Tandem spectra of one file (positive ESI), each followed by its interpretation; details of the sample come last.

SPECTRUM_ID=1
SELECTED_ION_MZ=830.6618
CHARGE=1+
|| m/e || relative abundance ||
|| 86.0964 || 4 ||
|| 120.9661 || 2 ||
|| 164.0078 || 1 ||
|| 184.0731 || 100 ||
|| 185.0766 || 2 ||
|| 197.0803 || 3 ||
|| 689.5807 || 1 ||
Level 3: PC 39:1 | C47H92NO8P | [M+H]+. Eluted at 1267 s. Energy setting: 27.5.

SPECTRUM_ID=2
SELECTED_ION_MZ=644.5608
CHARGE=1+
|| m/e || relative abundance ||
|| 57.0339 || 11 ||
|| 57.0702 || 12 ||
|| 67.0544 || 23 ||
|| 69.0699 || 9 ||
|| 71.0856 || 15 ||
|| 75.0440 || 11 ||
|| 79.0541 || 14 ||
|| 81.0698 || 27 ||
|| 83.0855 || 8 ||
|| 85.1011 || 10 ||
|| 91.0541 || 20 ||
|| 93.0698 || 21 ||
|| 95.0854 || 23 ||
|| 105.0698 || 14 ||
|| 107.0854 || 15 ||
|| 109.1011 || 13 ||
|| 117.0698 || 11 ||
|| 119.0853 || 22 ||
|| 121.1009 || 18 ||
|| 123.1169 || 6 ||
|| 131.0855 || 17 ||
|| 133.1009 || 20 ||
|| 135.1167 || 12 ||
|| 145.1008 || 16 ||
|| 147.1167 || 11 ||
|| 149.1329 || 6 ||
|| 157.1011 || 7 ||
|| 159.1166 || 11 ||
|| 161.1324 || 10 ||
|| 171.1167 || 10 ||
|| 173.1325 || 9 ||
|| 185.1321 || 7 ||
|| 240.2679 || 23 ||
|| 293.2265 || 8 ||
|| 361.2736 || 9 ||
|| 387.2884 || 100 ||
Ion formula C41H74NO4+; adduct and structure open. Likely class: Glycerolipids. Eluted at 1269 s. Energy setting: 27.5.
Assigned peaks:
- 57.0339: C3H5O+
- 57.0702: C4H9+
- 67.0544: C5H7+
- 69.0699: C5H9+
- 71.0856: C5H11+
- 75.0440: C3H7O2+
- 79.0541: C6H7+
- 81.0698: C6H9+
- 83.0855: C6H11+
- 85.1011: C6H13+
- 91.0541: C7H7+
- 93.0698: C7H9+
- 95.0854: C7H11+
- 105.0698: C8H9+
- 107.0854: C8H11+
- 109.1011: C8H13+
- 117.0698: C9H9+
- 119.0853: C9H11+
- 121.1009: C9H13+
- 123.1169: C9H15+
- 131.0855: C10H11+
- 133.1009: C10H13+
- 135.1167: C10H15+
- 145.1008: C11H13+
- 147.1167: C11H15+
- 149.1329: C11H17+
- 157.1011: C12H13+
- 159.1166: C12H15+
- 161.1324: C12H17+
- 171.1167: C13H15+
- 173.1325: C13H17+
- 185.1321: C14H17+
- 240.2679: C16H34N+
- 293.2265: C22H29+
- 361.2736: C23H37O3+
- 387.2884: C25H39O3+

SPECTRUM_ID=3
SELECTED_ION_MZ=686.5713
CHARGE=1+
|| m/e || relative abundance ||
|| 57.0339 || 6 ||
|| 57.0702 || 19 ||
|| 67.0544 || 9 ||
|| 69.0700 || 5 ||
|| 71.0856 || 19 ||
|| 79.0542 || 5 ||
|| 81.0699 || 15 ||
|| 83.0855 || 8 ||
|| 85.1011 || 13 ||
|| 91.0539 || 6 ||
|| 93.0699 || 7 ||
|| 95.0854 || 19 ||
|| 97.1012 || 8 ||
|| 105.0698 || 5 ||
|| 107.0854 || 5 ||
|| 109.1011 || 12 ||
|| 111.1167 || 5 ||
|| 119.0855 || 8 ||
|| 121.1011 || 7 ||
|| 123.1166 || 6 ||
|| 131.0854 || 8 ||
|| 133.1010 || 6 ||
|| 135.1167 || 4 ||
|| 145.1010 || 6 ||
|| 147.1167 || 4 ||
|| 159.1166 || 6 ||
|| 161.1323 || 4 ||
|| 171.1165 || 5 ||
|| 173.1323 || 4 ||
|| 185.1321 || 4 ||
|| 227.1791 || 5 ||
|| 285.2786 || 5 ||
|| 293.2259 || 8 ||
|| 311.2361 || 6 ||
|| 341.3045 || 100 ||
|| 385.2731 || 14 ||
Tentative composition C43H76NO5+. Eluted at 1257 s. Energy setting: 27.5.
Assigned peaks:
- 57.0339: C3H5O+
- 57.0702: C4H9+
- 67.0544: C5H7+
- 69.0700: C5H9+
- 71.0856: C5H11+
- 79.0542: C6H7+
- 81.0699: C6H9+
- 83.0855: C6H11+
- 85.1011: C6H13+
- 91.0539: C7H7+
- 93.0699: C7H9+
- 95.0854: C7H11+
- 97.1012: C7H13+
- 105.0698: C8H9+
- 107.0854: C8H11+
- 109.1011: C8H13+
- 111.1167: C8H15+
- 119.0855: C9H11+
- 121.1011: C9H13+
- 123.1166: C9H15+
- 131.0854: C10H11+
- 133.1010: C10H13+
- 135.1167: C10H15+
- 145.1010: C11H13+
- 147.1167: C11H15+
- 159.1166: C12H15+
- 161.1323: C12H17+
- 171.1165: C13H15+
- 173.1323: C13H17+
- 185.1321: C14H17+
- 227.1791: C17H23+
- 285.2786: C18H37O2+
- 293.2259: C22H29+
- 311.2361: C22H31O+
- 341.3045: C21H41O3+
- 385.2731: C25H37O3+

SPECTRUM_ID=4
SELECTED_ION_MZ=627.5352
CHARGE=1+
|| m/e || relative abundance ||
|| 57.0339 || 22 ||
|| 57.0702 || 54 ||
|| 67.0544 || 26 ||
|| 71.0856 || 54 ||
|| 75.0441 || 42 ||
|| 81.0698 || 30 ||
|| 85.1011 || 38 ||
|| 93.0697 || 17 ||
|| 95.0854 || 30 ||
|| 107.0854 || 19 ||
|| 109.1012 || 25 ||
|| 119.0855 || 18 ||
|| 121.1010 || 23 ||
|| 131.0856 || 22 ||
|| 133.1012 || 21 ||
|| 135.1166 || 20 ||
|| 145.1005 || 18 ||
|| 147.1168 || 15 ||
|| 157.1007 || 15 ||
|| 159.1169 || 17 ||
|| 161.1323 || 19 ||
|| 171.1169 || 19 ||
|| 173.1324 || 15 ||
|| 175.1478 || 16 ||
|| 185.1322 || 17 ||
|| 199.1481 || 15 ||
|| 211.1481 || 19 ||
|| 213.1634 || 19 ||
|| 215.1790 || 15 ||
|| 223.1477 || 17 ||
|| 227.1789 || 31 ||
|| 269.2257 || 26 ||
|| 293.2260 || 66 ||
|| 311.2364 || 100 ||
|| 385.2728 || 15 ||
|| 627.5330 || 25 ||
Ion formula C41H71O4+; adduct and structure open. Likely class: Glycerolipids. Eluted at 1258 s. Energy setting: 27.5.
Assigned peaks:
- 57.0339: C3H5O+
- 57.0702: C4H9+
- 67.0544: C5H7+
- 71.0856: C5H11+
- 75.0441: C3H7O2+
- 81.0698: C6H9+
- 85.1011: C6H13+
- 93.0697: C7H9+
- 95.0854: C7H11+
- 107.0854: C8H11+
- 109.1012: C8H13+
- 119.0855: C9H11+
- 121.1010: C9H13+
- 131.0856: C10H11+
- 133.1012: C10H13+
- 135.1166: C10H15+
- 145.1005: C11H13+
- 147.1168: C11H15+
- 157.1007: C12H13+
- 159.1169: C12H15+
- 161.1323: C12H17+
- 171.1169: C13H15+
- 173.1324: C13H17+
- 175.1478: C13H19+
- 185.1322: C14H17+
- 199.1481: C15H19+
- 211.1481: C16H19+
- 213.1634: C16H21+
- 215.1790: C16H23+
- 223.1477: C17H19+
- 227.1789: C17H23+
- 269.2257: C20H29+
- 293.2260: C22H29+
- 311.2364: C22H31O+
- 385.2728: C25H37O3+
- 627.5330: precursor

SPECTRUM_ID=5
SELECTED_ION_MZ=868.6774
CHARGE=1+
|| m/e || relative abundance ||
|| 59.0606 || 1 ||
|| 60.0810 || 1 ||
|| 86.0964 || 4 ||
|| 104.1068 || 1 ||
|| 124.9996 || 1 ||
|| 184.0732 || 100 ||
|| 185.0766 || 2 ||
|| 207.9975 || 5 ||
Level 3: PC 42:3 | C50H94NO8P | [M+H]+. Eluted at 1258 s. Energy setting: 27.5.

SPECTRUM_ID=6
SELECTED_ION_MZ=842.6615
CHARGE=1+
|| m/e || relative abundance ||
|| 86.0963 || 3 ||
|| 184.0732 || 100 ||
Ion C48H93NO8P+, likely [M+H]+ of C48H92NO8P; structure open. Likely class: Glycerophospholipids. Eluted at 1259 s. Energy setting: 27.5.

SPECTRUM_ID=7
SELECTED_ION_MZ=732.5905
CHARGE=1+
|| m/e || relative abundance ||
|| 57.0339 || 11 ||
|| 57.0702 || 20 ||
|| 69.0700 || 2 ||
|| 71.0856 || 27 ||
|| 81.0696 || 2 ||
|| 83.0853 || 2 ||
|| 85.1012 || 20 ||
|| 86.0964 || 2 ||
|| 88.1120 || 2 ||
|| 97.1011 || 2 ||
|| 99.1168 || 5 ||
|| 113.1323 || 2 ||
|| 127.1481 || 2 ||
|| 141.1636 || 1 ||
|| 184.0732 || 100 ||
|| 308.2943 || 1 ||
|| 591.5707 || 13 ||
Ion formula C41H83NO7P+; adduct and structure open. Likely class: Glycerophospholipids. Eluted at 1258 s. Energy setting: 27.5.
Assigned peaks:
- 57.0339: C3H5O+
- 57.0702: C4H9+
- 71.0856: C5H11+
- 85.1012: C6H13+
- 99.1168: C7H15+
- 591.5707: C39H75O3+ (loss of C2H8NO4P)

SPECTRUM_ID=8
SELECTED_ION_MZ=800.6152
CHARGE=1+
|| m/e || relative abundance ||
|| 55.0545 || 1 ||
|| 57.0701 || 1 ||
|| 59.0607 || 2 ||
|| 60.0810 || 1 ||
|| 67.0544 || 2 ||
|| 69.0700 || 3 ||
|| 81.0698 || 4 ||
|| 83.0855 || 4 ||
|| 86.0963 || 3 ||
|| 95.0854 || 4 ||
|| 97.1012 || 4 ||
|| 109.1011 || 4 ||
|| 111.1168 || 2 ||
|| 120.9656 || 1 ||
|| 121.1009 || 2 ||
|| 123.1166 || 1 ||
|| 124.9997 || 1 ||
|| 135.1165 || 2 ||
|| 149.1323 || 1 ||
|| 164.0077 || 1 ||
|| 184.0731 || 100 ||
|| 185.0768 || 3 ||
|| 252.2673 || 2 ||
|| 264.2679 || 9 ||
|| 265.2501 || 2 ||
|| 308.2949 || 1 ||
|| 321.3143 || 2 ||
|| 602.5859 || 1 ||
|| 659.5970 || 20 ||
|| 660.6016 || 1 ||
Ion formula C45H87NO8P+; adduct and structure open. Likely class: Glycerophospholipids. Eluted at 1264 s. Energy setting: 27.5.
Assigned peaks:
- 83.0855: C6H11+
- 97.1012: C7H13+
- 264.2679: C18H34N+
- 659.5970: C43H79O4+ (loss of C2H8NO4P)

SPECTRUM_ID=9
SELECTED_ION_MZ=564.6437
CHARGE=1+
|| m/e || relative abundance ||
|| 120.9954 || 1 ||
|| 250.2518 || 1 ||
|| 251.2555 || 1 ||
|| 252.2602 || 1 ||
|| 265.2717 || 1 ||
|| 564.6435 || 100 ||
Unknown. Eluted at 1259 s. Energy setting: 27.5.

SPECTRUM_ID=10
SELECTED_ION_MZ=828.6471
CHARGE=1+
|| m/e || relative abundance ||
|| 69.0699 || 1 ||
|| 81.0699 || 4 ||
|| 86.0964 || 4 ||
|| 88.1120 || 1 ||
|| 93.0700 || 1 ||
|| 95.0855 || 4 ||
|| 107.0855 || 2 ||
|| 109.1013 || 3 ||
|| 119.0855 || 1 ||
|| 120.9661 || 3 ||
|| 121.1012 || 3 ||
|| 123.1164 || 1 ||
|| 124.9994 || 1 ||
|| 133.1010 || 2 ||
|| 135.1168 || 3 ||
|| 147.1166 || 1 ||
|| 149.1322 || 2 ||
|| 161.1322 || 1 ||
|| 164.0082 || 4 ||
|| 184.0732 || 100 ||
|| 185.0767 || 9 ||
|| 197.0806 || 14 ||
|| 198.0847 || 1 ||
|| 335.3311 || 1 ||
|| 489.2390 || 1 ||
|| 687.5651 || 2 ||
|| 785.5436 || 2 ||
Tentative composition C47H91NO8P+. Eluted at 1268 s. Energy setting: 27.5.
Assigned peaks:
- 197.0806: C10H13O4+

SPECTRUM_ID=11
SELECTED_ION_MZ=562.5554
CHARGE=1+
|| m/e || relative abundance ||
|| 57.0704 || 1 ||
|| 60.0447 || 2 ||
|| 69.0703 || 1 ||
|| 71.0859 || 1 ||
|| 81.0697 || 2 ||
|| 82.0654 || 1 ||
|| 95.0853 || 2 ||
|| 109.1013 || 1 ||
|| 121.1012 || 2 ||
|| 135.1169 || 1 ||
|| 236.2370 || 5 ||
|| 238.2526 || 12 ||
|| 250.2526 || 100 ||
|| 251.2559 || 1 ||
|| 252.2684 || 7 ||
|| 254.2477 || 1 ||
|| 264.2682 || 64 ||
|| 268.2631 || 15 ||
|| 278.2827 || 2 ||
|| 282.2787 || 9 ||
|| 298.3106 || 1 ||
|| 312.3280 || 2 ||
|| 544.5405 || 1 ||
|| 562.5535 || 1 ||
Level 3: Cer 37:1;O2 | C37H73NO3 | [M+H-H2O]+. Eluted at 1259 s. Energy setting: 27.5.
Assigned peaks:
- 236.2370: C16H30N+
- 238.2526: C16H32N+
- 250.2526: C17H32N+
- 252.2684: C17H34N+
- 264.2682: C18H34N+
- 268.2631: C17H34NO+
- 282.2787: C18H36NO+
- 562.5535: precursor

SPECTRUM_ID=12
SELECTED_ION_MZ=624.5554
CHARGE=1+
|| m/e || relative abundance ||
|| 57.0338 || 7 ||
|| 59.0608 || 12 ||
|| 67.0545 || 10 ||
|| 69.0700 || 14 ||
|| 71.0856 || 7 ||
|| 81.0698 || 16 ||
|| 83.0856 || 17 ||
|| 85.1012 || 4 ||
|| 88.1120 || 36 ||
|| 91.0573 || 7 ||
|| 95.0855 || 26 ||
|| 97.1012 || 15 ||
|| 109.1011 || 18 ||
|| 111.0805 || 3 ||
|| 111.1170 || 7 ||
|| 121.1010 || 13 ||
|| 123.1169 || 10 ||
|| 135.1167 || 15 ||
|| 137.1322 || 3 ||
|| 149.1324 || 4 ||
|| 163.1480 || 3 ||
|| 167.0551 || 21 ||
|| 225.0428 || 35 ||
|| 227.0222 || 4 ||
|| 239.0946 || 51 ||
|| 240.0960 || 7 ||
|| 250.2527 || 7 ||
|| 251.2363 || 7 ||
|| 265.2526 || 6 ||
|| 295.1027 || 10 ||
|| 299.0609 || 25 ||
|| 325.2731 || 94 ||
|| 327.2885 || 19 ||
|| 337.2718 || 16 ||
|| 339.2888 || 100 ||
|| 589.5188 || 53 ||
Ion formula C38H74NO5+; adduct and structure open. Likely class: Glycerolipids. Eluted at 1257 s. Energy setting: 27.5.
Assigned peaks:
- 57.0338: C3H5O+
- 67.0545: C5H7+
- 69.0700: C5H9+
- 71.0856: C5H11+
- 81.0698: C6H9+
- 83.0856: C6H11+
- 95.0855: C7H11+
- 97.1012: C7H13+
- 109.1011: C8H13+
- 111.1170: C8H15+
- 121.1010: C9H13+
- 123.1169: C9H15+
- 135.1167: C10H15+
- 250.2527: C17H32N+
- 251.2363: C17H31O+
- 265.2526: C18H33O+
- 325.2731: C20H37O3+
- 327.2885: C20H39O3+
- 339.2888: C21H39O3+
- 589.5188: C38H69O4+ (loss of H2O + NH3)

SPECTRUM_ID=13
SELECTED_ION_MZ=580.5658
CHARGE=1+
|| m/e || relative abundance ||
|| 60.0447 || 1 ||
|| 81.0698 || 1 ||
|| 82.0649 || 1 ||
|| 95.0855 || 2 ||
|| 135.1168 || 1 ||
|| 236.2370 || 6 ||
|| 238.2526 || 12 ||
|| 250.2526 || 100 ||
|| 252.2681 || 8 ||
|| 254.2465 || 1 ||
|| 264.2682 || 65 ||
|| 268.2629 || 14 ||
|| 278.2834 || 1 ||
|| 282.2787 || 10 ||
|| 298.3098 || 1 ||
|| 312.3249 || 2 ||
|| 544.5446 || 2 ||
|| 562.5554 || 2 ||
ceramide; Cer 37:1;O2; C37H73NO3; [M+H]+. Only the total of carbons and double bonds is known. Eluted at 1259 s. Energy setting: 27.5.
Assigned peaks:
- 236.2370: C16H30N+
- 238.2526: C16H32N+
- 250.2526: C17H32N+
- 252.2681: C17H34N+
- 264.2682: C18H34N+
- 268.2629: C17H34NO+
- 282.2787: C18H36NO+

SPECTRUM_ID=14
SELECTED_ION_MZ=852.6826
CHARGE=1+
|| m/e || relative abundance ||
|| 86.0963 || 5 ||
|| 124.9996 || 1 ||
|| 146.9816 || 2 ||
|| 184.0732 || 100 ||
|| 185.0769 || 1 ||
Level 3: PC O-42:4 | C50H94NO7P | [M+H]+. Eluted at 1267 s. Energy setting: 27.5.
Assigned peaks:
- 86.0963: C5H12N+

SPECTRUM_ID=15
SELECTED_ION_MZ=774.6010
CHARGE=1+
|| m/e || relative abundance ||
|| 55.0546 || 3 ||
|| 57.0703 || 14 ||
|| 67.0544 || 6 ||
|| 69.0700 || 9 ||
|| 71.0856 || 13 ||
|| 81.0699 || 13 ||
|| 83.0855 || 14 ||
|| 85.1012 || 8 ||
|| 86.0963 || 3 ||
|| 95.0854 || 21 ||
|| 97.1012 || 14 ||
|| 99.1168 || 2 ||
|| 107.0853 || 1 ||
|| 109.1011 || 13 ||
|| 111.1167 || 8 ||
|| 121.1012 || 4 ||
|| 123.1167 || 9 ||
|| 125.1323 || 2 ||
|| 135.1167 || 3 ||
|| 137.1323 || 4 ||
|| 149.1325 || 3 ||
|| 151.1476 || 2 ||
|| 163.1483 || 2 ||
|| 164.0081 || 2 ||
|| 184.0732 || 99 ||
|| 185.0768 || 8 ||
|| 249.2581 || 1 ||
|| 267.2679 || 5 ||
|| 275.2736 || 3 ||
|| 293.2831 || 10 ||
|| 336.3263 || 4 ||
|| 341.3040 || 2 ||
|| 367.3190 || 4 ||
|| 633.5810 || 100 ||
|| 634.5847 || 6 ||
Ion formula C43H85NO8P+; adduct and structure open. Likely class: Glycerophospholipids. Eluted at 1259 s. Energy setting: 27.5.
Assigned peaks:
- 57.0703: C4H9+
- 67.0544: C5H7+
- 69.0700: C5H9+
- 71.0856: C5H11+
- 81.0699: C6H9+
- 83.0855: C6H11+
- 85.1012: C6H13+
- 95.0854: C7H11+
- 97.1012: C7H13+
- 109.1011: C8H13+
- 111.1167: C8H15+
- 121.1012: C9H13+
- 123.1167: C9H15+
- 137.1323: C10H17+
- 267.2679: C18H35O+
- 293.2831: C20H37O+
- 336.3263: C22H42NO+
- 633.5810: C41H77O4+ (loss of C2H8NO4P)

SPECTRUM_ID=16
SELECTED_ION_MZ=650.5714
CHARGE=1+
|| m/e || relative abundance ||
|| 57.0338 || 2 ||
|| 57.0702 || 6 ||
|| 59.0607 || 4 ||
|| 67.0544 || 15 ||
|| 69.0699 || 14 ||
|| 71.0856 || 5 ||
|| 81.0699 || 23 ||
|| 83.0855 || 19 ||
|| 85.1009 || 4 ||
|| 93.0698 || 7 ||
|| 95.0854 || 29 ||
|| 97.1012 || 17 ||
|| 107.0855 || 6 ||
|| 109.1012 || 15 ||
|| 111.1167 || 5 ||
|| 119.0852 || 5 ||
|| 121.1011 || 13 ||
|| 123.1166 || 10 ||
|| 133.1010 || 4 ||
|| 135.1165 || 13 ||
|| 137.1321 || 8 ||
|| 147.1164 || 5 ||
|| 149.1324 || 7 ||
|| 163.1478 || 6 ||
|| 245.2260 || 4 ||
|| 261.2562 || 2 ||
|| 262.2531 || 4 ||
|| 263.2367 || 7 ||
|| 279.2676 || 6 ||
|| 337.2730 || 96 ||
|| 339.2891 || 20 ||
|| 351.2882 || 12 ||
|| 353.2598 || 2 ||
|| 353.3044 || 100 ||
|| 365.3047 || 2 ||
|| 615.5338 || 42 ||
Lipid: DG 18:2_19:1 (C40H72O5, [M+NH4]+). Eluted at 1262 s. Energy setting: 27.5.
Assigned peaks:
- 57.0702: C4H9+
- 67.0544: C5H7+
- 69.0699: C5H9+
- 71.0856: C5H11+
- 81.0699: C6H9+
- 83.0855: C6H11+
- 85.1009: C6H13+
- 93.0698: C7H9+
- 95.0854: C7H11+
- 97.1012: C7H13+
- 107.0855: C8H11+
- 109.1012: C8H13+
- 111.1167: C8H15+
- 119.0852: C9H11+
- 121.1011: C9H13+
- 123.1166: C9H15+
- 133.1010: C10H13+
- 135.1165: C10H15+
- 137.1321: C10H17+
- 147.1164: C11H15+
- 149.1324: C11H17+
- 163.1478: C12H19+
- 263.2367: C18H31O+
- 279.2676: C19H35O+
- 337.2730: C21H37O3+
- 339.2891: C21H39O3+
- 351.2882: C22H39O3+
- 353.3044: C22H41O3+
- 615.5338: C40H71O4+ (loss of H2O + NH3)

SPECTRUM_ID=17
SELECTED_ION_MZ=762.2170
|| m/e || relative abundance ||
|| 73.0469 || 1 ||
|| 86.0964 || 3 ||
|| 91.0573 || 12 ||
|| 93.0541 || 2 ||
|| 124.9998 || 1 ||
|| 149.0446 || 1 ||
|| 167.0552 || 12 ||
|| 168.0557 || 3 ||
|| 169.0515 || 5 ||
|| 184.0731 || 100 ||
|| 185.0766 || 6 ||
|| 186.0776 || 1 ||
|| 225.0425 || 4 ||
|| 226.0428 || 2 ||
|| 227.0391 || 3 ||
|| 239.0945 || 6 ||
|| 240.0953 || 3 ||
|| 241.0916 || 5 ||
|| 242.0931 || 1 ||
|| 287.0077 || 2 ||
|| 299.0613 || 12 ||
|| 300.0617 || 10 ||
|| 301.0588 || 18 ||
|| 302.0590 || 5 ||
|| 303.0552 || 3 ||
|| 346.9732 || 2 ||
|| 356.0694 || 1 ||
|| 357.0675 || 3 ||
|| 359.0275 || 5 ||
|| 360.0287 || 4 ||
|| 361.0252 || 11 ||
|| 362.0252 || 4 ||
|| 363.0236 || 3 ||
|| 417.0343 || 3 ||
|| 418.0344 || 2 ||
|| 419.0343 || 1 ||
No confident match or formula. Eluted at 1260 s. Energy setting: 27.5.

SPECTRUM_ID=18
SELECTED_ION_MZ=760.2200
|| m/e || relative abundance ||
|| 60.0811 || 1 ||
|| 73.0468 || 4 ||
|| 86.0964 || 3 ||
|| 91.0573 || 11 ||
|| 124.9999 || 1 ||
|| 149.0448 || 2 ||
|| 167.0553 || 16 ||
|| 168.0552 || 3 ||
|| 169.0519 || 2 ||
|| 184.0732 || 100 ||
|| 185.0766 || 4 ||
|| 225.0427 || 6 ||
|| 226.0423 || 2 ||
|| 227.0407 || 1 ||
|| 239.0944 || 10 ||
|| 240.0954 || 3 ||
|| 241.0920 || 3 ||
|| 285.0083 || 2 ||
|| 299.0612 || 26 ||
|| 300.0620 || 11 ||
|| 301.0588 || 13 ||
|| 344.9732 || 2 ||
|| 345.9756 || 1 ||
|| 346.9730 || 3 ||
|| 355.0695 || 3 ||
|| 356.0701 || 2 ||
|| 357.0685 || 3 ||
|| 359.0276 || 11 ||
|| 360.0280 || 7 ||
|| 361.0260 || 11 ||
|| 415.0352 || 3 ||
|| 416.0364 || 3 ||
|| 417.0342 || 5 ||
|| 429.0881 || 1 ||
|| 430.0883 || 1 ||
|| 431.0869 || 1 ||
No annotation. Eluted at 1259 s. Energy setting: 27.5.

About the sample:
Acquired on: Thermo Q Exactive Orbitrap
Study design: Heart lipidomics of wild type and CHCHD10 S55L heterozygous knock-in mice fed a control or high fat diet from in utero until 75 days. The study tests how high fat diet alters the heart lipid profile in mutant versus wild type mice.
Method: positive mode
Run type: pooled QC
This injection: genotype: WT; chromatography: Reversed phase; Imtakt Cadenza CD-C18 (150 x 2.1mm, 3um); sample source: Heart
Project: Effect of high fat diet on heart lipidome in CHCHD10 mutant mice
